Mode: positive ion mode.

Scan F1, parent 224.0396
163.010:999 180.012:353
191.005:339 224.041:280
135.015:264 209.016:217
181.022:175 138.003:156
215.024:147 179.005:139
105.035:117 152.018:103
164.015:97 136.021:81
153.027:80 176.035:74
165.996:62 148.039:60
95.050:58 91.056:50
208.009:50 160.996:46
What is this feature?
Likely formula C10H9NO3S ([M+H]+, ion C10H10NO3S+). (p = 0.93). Retention time: 3.1 min.
Fragment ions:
  91.056 = C7H7+
  95.050 = C6H7O+
  105.035 = C7H5O+
  136.021 = C7H6NS+ (C3H4O3 lost)
  138.003 = C6H4NOS+ (C4H6O2 lost)
  148.039 = C8H6NO2+ (C2H4OS lost)
  152.018 = C7H6NOS+ (C3H4O2 lost)
  165.996 = C7H4NO2S+ (C3H6O lost)
  176.035 = C9H6NO3+ (CH4S lost)
  180.012 = C8H6NO2S+ (C2H4O lost)
  208.009 = C9H6NO3S+ (CH4 lost)
  224.041 = C10H10NO3S+ precursor

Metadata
Organism or sample type: Homo sapiens
Mass spectrometer: maXis
Preparation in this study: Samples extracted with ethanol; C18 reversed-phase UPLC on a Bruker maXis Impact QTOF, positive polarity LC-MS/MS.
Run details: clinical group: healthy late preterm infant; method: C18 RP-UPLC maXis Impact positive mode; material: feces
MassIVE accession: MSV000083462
